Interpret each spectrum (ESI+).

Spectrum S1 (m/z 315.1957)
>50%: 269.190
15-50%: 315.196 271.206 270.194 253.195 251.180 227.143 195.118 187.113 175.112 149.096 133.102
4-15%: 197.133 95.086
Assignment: Ion formula C20H27O3+; adduct and structure open. (p = 1.00). Retention 4.0 min.

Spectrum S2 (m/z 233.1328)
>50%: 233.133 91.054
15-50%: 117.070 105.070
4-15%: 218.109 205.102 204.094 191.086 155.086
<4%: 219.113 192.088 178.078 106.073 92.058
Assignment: Ion formula C18H17+; adduct and structure open. (p = 1.00). Retention 3.8 min.

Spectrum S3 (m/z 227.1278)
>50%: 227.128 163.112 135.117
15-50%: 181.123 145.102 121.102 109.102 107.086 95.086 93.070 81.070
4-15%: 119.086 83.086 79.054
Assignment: C12H19O4+; most likely C12H18O4 as [M+H]+. No structure assigned. (p = 0.89). Retention 3.3 min.

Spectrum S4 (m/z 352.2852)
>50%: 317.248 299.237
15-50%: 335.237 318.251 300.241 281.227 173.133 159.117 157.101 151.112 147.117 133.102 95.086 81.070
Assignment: C21H38NO3+; most likely C21H34O3 as [M+NH4]+. No structure assigned. Likely class: Steroids and steroid derivatives. (p = 0.91). Retention 4.1 min.
Possible structures for C21H34O3 [M+NH4]+ (probability): 5alpha-pregnan-3alpha,11beta-diol-20-one, CC(=O)C1CCC2C3CCC4CC(O)CCC4(C)C3C(O)CC12C (14%); CC(=O)C1CCC2C3CC(O)C4CC(O)CCC4(C)C3CCC12C (10%); 3alpha,12alpha-Dihydroxy-5beta-pregnan-20-one, CC(=O)C1CCC2C3CCC4CC(O)CCC4(C)C3CC(O)C12C (4%); CC(=O)C1(O)CCC2C3CCC4CC(O)CCC4(C)C3CCC21C (4%); something else (68%)

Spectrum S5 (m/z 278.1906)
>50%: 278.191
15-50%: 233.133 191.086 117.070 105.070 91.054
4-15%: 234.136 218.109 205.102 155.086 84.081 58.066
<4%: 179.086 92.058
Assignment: Peaks explained: 233.133 C18H17+, 91.054 C7H7+. [M+H]+, C20H23N, CN(C)CCC=C1c2ccccc2CCc2ccccc21, Amitriptyline [level 2]. Retention 4.1 min.

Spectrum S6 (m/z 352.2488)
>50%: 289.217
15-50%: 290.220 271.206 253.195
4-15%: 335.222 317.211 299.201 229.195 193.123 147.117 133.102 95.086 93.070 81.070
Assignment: C20H34NO4+; most likely C20H30O4 as [M+NH4]+. No structure assigned. (p = 0.98). Retention 3.7 min.

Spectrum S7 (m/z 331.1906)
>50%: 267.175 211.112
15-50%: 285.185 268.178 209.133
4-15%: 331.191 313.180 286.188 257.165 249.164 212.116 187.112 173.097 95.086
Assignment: Ion formula C20H27O4+; adduct and structure open. Likely class: Prenol lipids. (p = 1.00). Retention 3.2 min.

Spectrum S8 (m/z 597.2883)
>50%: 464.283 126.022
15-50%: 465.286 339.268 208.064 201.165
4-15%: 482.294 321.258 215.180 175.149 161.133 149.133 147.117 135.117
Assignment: Fragment formulas: 339.268 C24H35O+, 215.180 C16H23+, 208.064 C7H14NO4S+, 201.165 C15H21+, 175.149 C13H19+, 126.022 C2H8NO3S+. [M+NH4]+ of C26H45NO9S2: Taurochenodeoxycholic acid 3-sulfate, CC(CCC(=O)NCCS(=O)(=O)O)C1CCC2C3C(O)CC4CC(OS(=O)(=O)O)CCC4(C)C3CCC12C, or an isomer much like it. Likely class: Steroids and steroid derivatives. (p = 0.91). Retention 3.6 min.
Possible structures for C26H45NO9S2 [M+NH4]+ (probability): Taurochenodeoxycholic acid 3-sulfate, CC(CCC(=O)NCCS(=O)(=O)O)C1CCC2C3C(O)CC4CC(OS(=O)(=O)O)CCC4(C)C3CCC12C (38%); Taurochenodeoxycholic acid 7-sulfate, CC(CCC(=O)NCCS(=O)(=O)O)C1CCC2C3C(OS(=O)(=O)O)CC4CC(O)CCC4(C)C3CCC12C (12%); taurodeoxycholic acid 3-sulfate, CC(CCC(=O)NCCS(=O)(=O)O)C1CCC2C3CCC4CC(OS(=O)(=O)O)CCC4(C)C3CC(O)C12C (9%); something else (41%)

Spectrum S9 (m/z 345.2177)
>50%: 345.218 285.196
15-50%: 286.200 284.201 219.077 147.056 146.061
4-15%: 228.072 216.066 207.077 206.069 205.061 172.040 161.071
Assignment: C20H29N2O3+; most likely C20H28N2O3 as [M+H]+. No structure assigned. (p = 0.86). Retention 4.4 min.

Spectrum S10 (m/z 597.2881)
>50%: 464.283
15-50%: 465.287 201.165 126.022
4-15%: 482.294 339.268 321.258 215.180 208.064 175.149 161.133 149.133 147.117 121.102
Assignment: Fragment formulas: 201.165 C15H21+, 126.022 C2H8NO3S+. [M+NH4]+ of C26H45NO9S2: Taurochenodeoxycholic acid 3-sulfate, CC(CCC(=O)NCCS(=O)(=O)O)C1CCC2C3C(O)CC4CC(OS(=O)(=O)O)CCC4(C)C3CCC12C, or an isomer much like it. (p = 0.91). Retention 4.3 min.
Possible structures for C26H45NO9S2 [M+NH4]+ (probability): Taurochenodeoxycholic acid 3-sulfate, CC(CCC(=O)NCCS(=O)(=O)O)C1CCC2C3C(O)CC4CC(OS(=O)(=O)O)CCC4(C)C3CCC12C (38%); Taurochenodeoxycholic acid 7-sulfate, CC(CCC(=O)NCCS(=O)(=O)O)C1CCC2C3C(OS(=O)(=O)O)CC4CC(O)CCC4(C)C3CCC12C (12%); taurodeoxycholic acid 3-sulfate, CC(CCC(=O)NCCS(=O)(=O)O)C1CCC2C3CCC4CC(OS(=O)(=O)O)CCC4(C)C3CC(O)C12C (9%); something else (41%)

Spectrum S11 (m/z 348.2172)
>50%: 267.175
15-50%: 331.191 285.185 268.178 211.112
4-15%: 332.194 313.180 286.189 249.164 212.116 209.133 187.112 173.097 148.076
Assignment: C20H30NO4+; most likely C20H26O4 as [M+NH4]+. No structure assigned. (p = 0.97). Retention 3.2 min.
Possible structures for C20H26O4 [M+NH4]+ (probability): C=C(CO)c1ccc2c(c1)C(O)CC1C(C)(C(=O)O)CCCC21C (7%); 15-Hydroxy-7-oxodehydroabietic acid, CC(C)(O)c1ccc2c(c1)C(=O)CC1C(C)(C(=O)O)CCCC21C (3%); something else (90%)

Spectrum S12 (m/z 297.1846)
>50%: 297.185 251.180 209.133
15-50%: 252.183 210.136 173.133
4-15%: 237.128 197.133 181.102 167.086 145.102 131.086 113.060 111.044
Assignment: Ion formula C20H25O2+; adduct and structure open. (p = 1.00). Retention 3.8 min.

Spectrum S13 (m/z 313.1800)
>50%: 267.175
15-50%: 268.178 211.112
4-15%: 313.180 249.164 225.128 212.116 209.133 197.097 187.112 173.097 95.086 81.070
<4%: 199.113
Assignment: Assigned ions: 267.175 C19H23O+, 249.164 C19H21+, 211.112 C15H15O+, 209.133 C16H17+, 187.112 C13H15O+, 173.097 C12H13O+. Ion formula C20H25O3+; adduct and structure open. (p = 1.00). Retention 3.2 min.

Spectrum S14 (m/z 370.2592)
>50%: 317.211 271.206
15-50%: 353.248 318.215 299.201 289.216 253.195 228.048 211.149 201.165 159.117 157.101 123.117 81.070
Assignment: C20H36NO5+; most likely C20H32O5 as [M+NH4]+. No structure assigned. (p = 0.96). Retention 3.8 min.

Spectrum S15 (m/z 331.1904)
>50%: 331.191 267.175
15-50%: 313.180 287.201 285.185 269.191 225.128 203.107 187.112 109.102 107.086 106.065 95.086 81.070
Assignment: Ion formula C20H27O4+; adduct and structure open. (p = 0.99). Retention 4.4 min.

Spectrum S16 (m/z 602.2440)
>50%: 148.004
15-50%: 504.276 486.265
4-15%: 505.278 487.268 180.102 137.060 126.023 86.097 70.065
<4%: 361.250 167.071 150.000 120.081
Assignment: Level 3: C26H45NO9S2 | [M+Na]+ | O=C(CCC(C)C1CCC2C3CCC4CC(OS(=O)(=O)O)CCC4(C)C3CC(O)C12C)NCCS(=O)(=O)O or isomer Alternative with the same formula: CC(CCC(=O)NCCS(=O)(=O)O)C1CCC2C3C(O)CC4CC(OS(=O)(=O)O)CCC4(C)C3CCC12C. Retention 3.5 min.

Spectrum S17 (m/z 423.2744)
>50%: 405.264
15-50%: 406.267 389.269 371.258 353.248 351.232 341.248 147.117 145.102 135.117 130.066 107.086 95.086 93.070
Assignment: C24H39O6+; most likely C24H38O6 as [M+H]+. No structure assigned. (p = 0.94). Retention 4.2 min.

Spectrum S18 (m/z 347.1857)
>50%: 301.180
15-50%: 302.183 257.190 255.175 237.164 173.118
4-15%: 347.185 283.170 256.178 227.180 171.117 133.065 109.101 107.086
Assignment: Assigned ions: 301.180 C19H25O3+, 255.175 C18H23O+. Ion formula C20H27O5+; adduct and structure open. (p = 1.00). Retention 3.8 min.

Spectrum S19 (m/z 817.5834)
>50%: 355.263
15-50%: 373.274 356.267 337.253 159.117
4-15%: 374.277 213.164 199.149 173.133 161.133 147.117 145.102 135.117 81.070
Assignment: Ion formula C48H81O10+; adduct and structure open. Likely class: Steroids and steroid derivatives. (p = 1.00). Retention 3.8 min.
Possible structures for C24H40O5 [2M+H]+ (probability): Muricholic acid, CC(CCC(=O)O)C1CCC2C3C(O)C(O)C4CC(O)CCC4(C)C3CCC12C (30%); something else (70%)

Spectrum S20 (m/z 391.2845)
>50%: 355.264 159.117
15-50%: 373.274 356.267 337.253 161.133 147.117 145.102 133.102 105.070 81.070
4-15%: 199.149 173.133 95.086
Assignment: Peaks explained: 373.274 C24H37O3+, 355.264 C24H35O2+, 337.253 C24H33O+, 159.117 C12H15+, 133.102 C10H13+, 105.070 C8H9+. Ion formula C24H39O4+; adduct and structure open. (p = 1.00). Retention 4.0 min.

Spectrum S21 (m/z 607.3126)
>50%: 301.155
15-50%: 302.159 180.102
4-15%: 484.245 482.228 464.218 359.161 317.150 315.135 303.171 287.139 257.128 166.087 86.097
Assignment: C33H43N4O7+; most likely C33H42N4O7 as [M+H]+. No structure assigned. Likely class: Tetrapyrroles and derivatives. (p = 0.97). Retention 3.3 min.

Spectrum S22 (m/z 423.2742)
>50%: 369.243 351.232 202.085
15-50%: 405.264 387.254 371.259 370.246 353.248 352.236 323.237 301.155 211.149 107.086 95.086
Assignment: C24H39O6+; most likely C24H38O6 as [M+H]+. No structure assigned. (p = 0.94). Retention 3.4 min.
Possible structures for C24H38O6 [M+H]+ (probability): CC(CCC(=O)O)C1CCC2C3C(O)CC4CC(O)CCC4(C)C3C(=O)C(O)C12C (15%); CC(CCC(=O)O)C1CCC2C3C(=O)C(O)C4CC(O)CCC4(C)C3CC(O)C12C (10%); something else (75%)

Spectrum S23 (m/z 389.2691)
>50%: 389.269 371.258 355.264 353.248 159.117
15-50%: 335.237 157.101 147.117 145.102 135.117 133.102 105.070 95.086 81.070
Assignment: Ion formula C24H37O4+; adduct and structure open. (p = 1.00) Co-elutes with S17, which gives this ion as a fragment: possibly formed in the source. Retention 4.2 min.

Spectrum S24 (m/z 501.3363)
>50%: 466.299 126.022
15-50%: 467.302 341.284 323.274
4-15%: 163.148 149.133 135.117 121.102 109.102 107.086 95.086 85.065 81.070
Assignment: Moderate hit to Taurolithocholic acid, CC(CCC(=O)NCCS(=O)(=O)O)C1CCC2C3CCC4CC(O)CCC4(C)C3CCC12C; C26H45NO5S as [M+NH4]+. The formula is firmer than the structure. Alternative with the same formula: (((7b)-7-hydroxy-24-oxocholan-24-yl)amino)ethanesulfonic acid (CC(CCC(=O)NCCS(=O)(=O)O)C1CCC2C3C(O)CC4CCCCC4(C)C3CCC12C). Retention 4.5 min.

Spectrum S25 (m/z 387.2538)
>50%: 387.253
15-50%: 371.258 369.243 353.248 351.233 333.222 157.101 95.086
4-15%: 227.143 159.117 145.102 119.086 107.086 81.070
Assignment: Ion formula C24H35O4+; adduct and structure open. (p = 1.00). Retention 3.8 min.

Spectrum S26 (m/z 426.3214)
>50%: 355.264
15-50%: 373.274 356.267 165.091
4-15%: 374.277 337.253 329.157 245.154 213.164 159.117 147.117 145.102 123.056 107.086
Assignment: Peaks explained: 373.274 C24H37O3+, 355.264 C24H35O2+, 165.091 C10H13O2+, 159.117 C12H15+. [M+NH4]+ of C24H40O5: cholic acid, CC(CCC(=O)O)C1CCC2C3C(O)CC4CC(O)CCC4(C)C3CC(O)C12C, or an isomer much like it. (p = 0.98). Retention 3.6 min.
Possible structures for C24H40O5 [M+NH4]+ (probability): cholic acid, CC(CCC(=O)O)C1CCC2C3C(O)CC4CC(O)CCC4(C)C3CC(O)C12C (45%); Muricholic acid, CC(CCC(=O)O)C1CCC2C3C(O)C(O)C4CC(O)CCC4(C)C3CCC12C (10%); CC(CCC(=O)O)C1C(O)CC2C3C(O)CC4CCCCC4(C)C3CC(O)C21C (7%); CC(CCC(=O)O)C1CC(O)C2C3CCC4CC(O)CCC4(C)C3C(O)CC12C (5%); 1,3,12-Trihydroxycholan-24-oic acid, CC(CCC(=O)O)C1CCC2C3CCC4CC(O)CC(O)C4(C)C3CC(O)C12C (4%); something else (29%)

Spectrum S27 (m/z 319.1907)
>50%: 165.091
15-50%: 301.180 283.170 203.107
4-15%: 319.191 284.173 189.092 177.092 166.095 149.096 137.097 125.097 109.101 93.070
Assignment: Ion formula C19H27O4+; adduct and structure open. (p = 1.00). Retention 4.2 min.

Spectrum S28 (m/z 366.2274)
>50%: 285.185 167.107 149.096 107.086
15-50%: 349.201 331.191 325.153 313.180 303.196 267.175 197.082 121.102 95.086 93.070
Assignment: Tentative composition C20H32NO5+. (p = 0.85). Retention 3.9 min.

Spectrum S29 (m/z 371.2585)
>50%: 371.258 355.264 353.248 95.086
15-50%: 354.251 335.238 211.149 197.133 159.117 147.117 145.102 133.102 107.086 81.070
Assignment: Assigned ions: 353.248 C24H33O2+, 335.238 C24H31O+, 211.149 C16H19+, 159.117 C12H15+, 95.086 C7H11+, 81.070 C6H9+. Ion formula C24H35O3+; adduct and structure open. Likely class: Steroids and steroid derivatives. (p = 1.00). Retention 3.5 min.

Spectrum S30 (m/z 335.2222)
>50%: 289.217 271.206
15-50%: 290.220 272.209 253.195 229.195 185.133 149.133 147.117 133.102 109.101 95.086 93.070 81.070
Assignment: C20H31O4+; most likely C20H30O4 as [M+H]+. No structure assigned. (p = 0.94). Retention 3.7 min.
Possible structures for C20H30O4 [M+H]+ (probability): Agathic acid, C=C1CCC2C(C)(C(=O)O)CCCC2(C)C1CCC(C)=CC(=O)O (16%); C=CC1(C)CC(O)C2(CCC3C(C)(C(=O)O)CCCC3(C)C2=O)C1 (11%); CC1(C(=O)O)CCCC2(C)C3CCC4CC3(CCC12)CC4C(=O)O (7%); something else (66%)

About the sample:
Sample origin: Mus musculus
Mass spectrometer: Q-Exactive
Study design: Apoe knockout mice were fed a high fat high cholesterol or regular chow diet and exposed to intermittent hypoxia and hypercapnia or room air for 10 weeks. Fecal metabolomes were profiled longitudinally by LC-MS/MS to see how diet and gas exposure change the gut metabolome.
Genotype: Apoe knockout
Material: feces
Title: ApoEKO IHC mousegut
